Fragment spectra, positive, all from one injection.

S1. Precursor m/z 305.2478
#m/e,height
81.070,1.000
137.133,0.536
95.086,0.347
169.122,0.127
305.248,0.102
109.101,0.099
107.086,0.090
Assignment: The ion is C20H33O2+. RT = 556 s

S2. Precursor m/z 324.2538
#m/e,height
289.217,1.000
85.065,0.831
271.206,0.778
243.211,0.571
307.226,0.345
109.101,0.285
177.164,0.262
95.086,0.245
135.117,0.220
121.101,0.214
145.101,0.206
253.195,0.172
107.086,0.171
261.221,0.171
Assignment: The ion is C19H34NO3+. RT = 616 s

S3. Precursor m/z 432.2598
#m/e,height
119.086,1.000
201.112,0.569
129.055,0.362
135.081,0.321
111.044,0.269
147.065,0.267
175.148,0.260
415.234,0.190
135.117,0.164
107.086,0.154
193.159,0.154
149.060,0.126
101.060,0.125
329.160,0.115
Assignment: Best ion formula, uncertain: C21H38NO8+. RT = 597 s

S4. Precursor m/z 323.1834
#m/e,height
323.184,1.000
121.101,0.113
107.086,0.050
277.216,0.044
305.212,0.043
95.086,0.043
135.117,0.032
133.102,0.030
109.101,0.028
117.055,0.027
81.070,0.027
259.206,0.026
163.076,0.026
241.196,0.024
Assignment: The ion is C16H28NaO5+. Another ion of the same compound would help confirm this. RT = 559 s

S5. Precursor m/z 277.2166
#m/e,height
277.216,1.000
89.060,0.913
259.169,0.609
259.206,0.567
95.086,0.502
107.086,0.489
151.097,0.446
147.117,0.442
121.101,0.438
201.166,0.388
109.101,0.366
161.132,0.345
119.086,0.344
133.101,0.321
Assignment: The ion is C18H29O2+. RT = 598 s

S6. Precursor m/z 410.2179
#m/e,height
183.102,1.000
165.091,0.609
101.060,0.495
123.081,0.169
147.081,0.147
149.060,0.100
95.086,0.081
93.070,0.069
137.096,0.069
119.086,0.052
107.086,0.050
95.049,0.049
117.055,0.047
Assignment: Ion C21H32NO7+, likely [M+NH4]+ of C21H28O7; structure open. RT = 561 s

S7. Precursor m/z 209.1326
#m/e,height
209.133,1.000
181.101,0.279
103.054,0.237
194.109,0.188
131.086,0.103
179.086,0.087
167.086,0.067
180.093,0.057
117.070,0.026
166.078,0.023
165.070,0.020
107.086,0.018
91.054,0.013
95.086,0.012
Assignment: The ion is C16H17+. RT = 599 s

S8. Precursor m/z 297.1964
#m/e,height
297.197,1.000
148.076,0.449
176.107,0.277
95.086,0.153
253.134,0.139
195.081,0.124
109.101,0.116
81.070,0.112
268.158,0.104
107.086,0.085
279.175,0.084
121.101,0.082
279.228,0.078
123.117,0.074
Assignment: Ion C19H25N2O+, likely [M+H]+ of C19H24N2O; structure open. RT = 598 s

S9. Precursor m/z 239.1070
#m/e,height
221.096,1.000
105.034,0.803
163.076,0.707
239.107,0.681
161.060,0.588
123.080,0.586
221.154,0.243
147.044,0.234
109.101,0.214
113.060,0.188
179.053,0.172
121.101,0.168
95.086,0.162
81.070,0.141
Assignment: The ion is C16H15O2+. RT = 562 s

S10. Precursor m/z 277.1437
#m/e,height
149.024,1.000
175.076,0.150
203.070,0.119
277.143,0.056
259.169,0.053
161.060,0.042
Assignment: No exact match. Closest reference: Dibutyl phthalate, CCCCOC(=O)c1ccccc1C(=O)OCCCC ([M+H]+ 279.1591), shifted by -2.0157 (-H2). That gives C16H20O4 ([M+H]+). Treat the relationship as a lead only. RT = 564 s

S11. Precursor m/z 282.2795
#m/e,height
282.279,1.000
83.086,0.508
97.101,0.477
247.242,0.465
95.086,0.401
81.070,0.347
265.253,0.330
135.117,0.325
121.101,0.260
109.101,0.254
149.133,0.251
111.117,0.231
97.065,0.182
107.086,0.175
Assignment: The ion is C18H36NO+. RT = 616 s

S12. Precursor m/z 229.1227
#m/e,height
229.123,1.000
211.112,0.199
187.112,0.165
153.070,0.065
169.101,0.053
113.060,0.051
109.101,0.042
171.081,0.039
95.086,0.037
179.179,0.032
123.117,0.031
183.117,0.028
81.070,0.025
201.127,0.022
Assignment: The ion is C15H17O2+. RT = 562 s

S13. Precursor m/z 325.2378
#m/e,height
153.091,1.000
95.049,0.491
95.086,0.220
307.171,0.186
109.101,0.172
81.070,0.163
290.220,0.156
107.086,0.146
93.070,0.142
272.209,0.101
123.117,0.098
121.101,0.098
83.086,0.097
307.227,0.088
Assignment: Ion C19H33O4+, likely [M+H]+ of C19H32O4; structure open. RT = 618 s

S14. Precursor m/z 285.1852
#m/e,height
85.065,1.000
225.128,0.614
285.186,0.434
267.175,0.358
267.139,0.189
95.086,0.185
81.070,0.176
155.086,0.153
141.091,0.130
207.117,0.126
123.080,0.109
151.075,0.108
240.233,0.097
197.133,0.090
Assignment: The ion is C19H25O2+. RT = 609 s

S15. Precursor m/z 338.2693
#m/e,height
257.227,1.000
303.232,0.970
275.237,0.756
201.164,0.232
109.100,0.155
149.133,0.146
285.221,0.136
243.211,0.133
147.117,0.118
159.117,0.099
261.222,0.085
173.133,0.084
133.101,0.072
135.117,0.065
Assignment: Ion C20H36NO3+, likely [M+NH4]+ of C20H32O3; structure open. RT = 615 s

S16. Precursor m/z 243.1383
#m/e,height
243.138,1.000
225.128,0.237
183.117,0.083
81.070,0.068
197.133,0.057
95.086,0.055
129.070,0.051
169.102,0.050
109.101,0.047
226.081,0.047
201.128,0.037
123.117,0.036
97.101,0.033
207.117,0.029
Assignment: The ion is C16H19O2+. RT = 592 s

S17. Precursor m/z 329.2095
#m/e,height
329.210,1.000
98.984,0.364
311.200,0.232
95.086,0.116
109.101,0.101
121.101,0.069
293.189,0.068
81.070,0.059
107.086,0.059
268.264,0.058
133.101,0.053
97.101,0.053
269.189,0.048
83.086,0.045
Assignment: The ion is C19H30NaO3+. Another ion of the same compound would help confirm this. RT = 616 s

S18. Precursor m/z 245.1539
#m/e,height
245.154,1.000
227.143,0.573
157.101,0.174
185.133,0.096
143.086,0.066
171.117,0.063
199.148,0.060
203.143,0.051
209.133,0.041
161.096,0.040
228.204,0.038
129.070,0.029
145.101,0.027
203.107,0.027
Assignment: The ion is C16H21O2+. RT = 602 s

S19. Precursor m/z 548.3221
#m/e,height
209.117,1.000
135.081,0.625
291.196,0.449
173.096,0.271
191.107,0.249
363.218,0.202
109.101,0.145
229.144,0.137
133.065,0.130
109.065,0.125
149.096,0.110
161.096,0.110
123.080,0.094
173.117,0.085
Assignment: Ion C30H46NO8+, likely [M+NH4]+ of C30H42O8; structure open. RT = 592 s

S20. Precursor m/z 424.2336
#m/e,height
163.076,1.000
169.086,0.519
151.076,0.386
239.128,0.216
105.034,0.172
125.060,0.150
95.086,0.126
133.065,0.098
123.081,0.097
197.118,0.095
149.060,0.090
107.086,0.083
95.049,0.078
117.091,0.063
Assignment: Ion C22H34NO7+, likely [M+NH4]+ of C22H30O7; structure open. RT = 597 s

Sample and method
Mass spectrometer: Q Exactive
Run type: blank
Project: Moorea2021 Diel PearlJam Recharge
Tags: Coral reefs, DOM
